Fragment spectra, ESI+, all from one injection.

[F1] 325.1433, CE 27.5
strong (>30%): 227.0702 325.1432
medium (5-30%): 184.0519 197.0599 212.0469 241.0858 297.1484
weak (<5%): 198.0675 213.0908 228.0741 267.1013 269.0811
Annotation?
Composition C20H21O4+; not identified further.
Fragment ions: 184.0519 = C12H8O2+•; 197.0599 = C13H9O2+; 212.0469 = C13H8O3+•; 213.0908 = C14H13O2+; 227.0702 = C14H11O3+; 241.0858 = C15H13O3+; 267.1013 = C17H15O3+; 269.0811 = C16H13O4+; 297.1484 = C19H21O3+; 325.1432 = C20H21O4+ (precursor)

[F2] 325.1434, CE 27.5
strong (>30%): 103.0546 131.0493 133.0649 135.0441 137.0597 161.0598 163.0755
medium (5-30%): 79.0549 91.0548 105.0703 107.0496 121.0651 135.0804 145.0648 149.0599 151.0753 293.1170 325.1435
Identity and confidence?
Level 3: related to the [M+H-2H2O]+ ion of Secoisolariciresinol, COc1cc(CC(CO)C(CO)Cc2ccc(O)c(OC)c2)ccc1O, with -H2 (-2.0157 Da). 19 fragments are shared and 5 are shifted. That gives C20H21O4+. The scaffold is a hypothesis.
Fragment ions: 79.0549 = C6H7+; 91.0548 = C7H7+; 103.0546 = C8H7+; 105.0703 = C8H9+; 107.0496 = C7H7O+; 121.0651 = C8H9O+; 131.0493 = C9H7O+; 133.0649 = C9H9O+; 135.0441 = C8H7O2+; 135.0804 = C9H11O+; 137.0597 = C8H9O2+; 145.0648 = C10H9O+; 149.0599 = C9H9O2+; 151.0753 = C9H11O2+; 161.0598 = C10H9O2+; 163.0755 = C10H11O2+; 293.1170 = C19H17O3+; 325.1435 = C20H21O4+ (precursor)

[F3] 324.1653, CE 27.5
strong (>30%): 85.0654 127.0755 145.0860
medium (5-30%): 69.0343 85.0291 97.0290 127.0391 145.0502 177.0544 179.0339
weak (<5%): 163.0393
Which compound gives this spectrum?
Ion C13H26NO8+, likely [M+NH4]+ of C13H22O8; structure open.
Fragment ions: 69.0343 = C4H5O+; 85.0291 = C4H5O2+; 85.0654 = C5H9O+; 97.0290 = C5H5O2+; 127.0391 = C6H7O3+; 127.0755 = C7H11O2+; 145.0502 = C6H9O4+; 145.0860 = C7H13O3+; 163.0393 = C9H7O3+; 177.0544 = C10H9O3+

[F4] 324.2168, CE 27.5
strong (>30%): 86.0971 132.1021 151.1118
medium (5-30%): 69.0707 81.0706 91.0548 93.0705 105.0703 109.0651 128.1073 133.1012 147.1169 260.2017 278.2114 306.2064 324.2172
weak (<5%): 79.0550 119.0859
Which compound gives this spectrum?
Putatively JA-L-Ile (C18H29NO4, [M+H]+): CCC=CCC1C(=O)CCC1CC(=O)NC(C(=O)O)C(C)CC No standard was run, so an isomer is possible.
Fragment ions: 69.0707 = C5H9+; 79.0550 = C6H7+; 81.0706 = C6H9+; 86.0971 = C5H12N+; 91.0548 = C7H7+; 93.0705 = C7H9+; 105.0703 = C8H9+; 109.0651 = C7H9O+; 119.0859 = C9H11+; 128.1073 = C7H14NO+; 132.1021 = C6H14NO2+; 133.1012 = C10H13+; 147.1169 = C11H15+; 151.1118 = C10H15O+; 260.2017 = C17H26NO+; 278.2114 = C17H28NO2+; 306.2064 = C18H28NO3+; 324.2172 = C18H30NO4+ (precursor)

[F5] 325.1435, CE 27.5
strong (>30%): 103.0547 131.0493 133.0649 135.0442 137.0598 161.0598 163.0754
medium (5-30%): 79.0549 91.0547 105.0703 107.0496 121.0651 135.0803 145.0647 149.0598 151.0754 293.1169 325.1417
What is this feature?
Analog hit: Secoisolariciresinol | COc1cc(CC(CO)C(CO)Cc2ccc(O)c(OC)c2)ccc1O | [M+H-2H2O]+ | delta -2.0157 | -H2. (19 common, 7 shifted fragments) Ion formula C20H21O4+. The formula is firmer than the structure.
Fragment ions: 79.0549 = C6H7+; 91.0547 = C7H7+; 103.0547 = C8H7+; 105.0703 = C8H9+; 107.0496 = C7H7O+; 121.0651 = C8H9O+; 131.0493 = C9H7O+; 133.0649 = C9H9O+; 135.0442 = C8H7O2+; 135.0803 = C9H11O+; 137.0598 = C8H9O2+; 145.0647 = C10H9O+; 149.0598 = C9H9O2+; 151.0754 = C9H11O2+; 161.0598 = C10H9O2+; 163.0754 = C10H11O2+; 293.1169 = C19H17O3+; 325.1417 = C20H21O4+ (precursor)

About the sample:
Source given for the study: Schisandra chinensis
Acquired on: Q Exactive
Data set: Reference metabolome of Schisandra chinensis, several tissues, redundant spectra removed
